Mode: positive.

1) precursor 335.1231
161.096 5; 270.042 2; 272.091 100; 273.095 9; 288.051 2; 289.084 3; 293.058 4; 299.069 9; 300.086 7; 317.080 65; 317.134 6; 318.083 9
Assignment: Ion formula C16H19N2O6+; adduct and structure open. This ion alone may not settle the call. Estimated probability 0.91. It comes off at 4.2 min.
Fragment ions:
161.096 C11H13O+
272.091 C15H14NO4+ loss of CH5NO2
300.086 C16H14NO5+ loss of H2O + NH3

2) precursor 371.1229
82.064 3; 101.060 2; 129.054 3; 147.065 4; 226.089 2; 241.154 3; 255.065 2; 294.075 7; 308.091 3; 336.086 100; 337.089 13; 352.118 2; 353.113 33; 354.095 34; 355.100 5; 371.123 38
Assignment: Ion formula C19H19N2O6+; adduct and structure open. Estimated probability 0.97. It comes off at 4.4 min.
Fragment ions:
147.065 C6H11O4+
294.075 C17H12NO4+ loss of C2H7NO2
336.086 C19H14NO5+ loss of H2O + NH3
353.113 C19H17N2O5+ loss of H2O
371.123 C19H19N2O6+ (precursor)

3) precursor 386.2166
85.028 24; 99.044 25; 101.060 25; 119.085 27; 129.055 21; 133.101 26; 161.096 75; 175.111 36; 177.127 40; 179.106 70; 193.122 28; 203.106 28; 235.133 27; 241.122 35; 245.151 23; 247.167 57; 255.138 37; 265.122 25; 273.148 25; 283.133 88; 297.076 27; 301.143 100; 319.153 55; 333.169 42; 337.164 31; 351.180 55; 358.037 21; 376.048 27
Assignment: Likely formula C19H28O7 ([M+NH4]+, ion C19H32NO7+). Estimated probability 0.96. It comes off at 4.4 min.
Fragment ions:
85.028 C4H5O2+
99.044 C5H7O2+
101.060 C5H9O2+
119.085 C9H11+
129.055 C6H9O3+
133.101 C10H13+
161.096 C11H13O+
175.111 C12H15O+
177.127 C12H17O+
179.106 C11H15O2+
193.122 C12H17O2+
203.106 C13H15O2+
235.133 C14H19O3+
241.122 C16H17O2+
255.138 C17H19O2+
273.148 C17H21O3+
283.133 C18H19O3+
301.143 C18H21O4+ loss of CH11NO3
319.153 C18H23O5+ loss of CH9NO2
333.169 C19H25O5+ loss of 2 H2O + NH3
337.164 C18H25O6+ loss of CH7NO
351.180 C19H27O6+ loss of H2O + NH3

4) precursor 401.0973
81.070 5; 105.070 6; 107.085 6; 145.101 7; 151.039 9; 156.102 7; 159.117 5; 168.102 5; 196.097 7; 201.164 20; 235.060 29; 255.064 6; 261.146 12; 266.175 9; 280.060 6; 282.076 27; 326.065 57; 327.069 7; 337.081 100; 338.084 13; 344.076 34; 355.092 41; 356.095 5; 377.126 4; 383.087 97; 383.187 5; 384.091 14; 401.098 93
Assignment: Likely formula C19H16N2O8 ([M+H]+, ion C19H17N2O8+). Estimated probability 0.74. It comes off at 4.5 min.
Fragment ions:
81.070 C6H9+
105.070 C8H9+
107.085 C8H11+
145.101 C11H13+
151.039 C8H7O3+
235.060 C12H11O5+
255.064 C15H11O4+
280.060 C16H10NO4+
282.076 C16H12NO4+
326.065 C17H12NO6+ loss of C2H5NO2
337.081 C18H13N2O5+ loss of CH2O2 + H2O
344.076 C17H14NO7+ loss of C2H3NO
355.092 C18H15N2O6+ loss of CH2O2
383.087 C19H15N2O7+ loss of H2O
401.098 C19H17N2O8+ (precursor)

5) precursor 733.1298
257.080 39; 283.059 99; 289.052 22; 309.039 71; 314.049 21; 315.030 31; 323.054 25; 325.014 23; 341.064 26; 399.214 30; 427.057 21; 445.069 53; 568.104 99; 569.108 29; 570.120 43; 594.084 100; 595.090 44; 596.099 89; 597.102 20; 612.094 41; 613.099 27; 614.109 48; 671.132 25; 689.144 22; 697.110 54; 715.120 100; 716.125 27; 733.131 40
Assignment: C26H32ClF2N2O18+ fits the precursor and fragments; [M+H]+ of C26H31ClF2N2O18. Structure not assigned. It comes off at 4.8 min.
Fragment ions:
257.080 C15H13O4+
283.059 C16H11O5+
568.104 C21H27ClNO15+
570.120 C21H29ClNO15+
596.099 C22H27ClNO16+
612.094 C22H27ClNO17+
613.099 C23H26ClF2NO14+•
671.132 C24H32ClN2O18+ loss of C2F2
697.110 C26H28ClF2N2O16+ loss of 2 H2O
715.120 C26H30ClF2N2O17+ loss of H2O
733.131 C26H32ClF2N2O18+ (precursor)

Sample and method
Source: Alternaria
MS platform: Q Exactive
Preparation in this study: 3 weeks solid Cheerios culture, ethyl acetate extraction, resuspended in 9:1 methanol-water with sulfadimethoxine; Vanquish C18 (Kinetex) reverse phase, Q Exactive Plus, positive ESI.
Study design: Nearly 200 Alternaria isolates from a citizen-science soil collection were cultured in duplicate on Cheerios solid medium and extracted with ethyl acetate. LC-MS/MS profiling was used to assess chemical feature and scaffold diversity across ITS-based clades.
Extract: ethyl acetate
Method: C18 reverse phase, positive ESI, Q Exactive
Material: fungal culture extract
Time: 3 weeks
Title: Chemical and Genetic Fungal Diversity
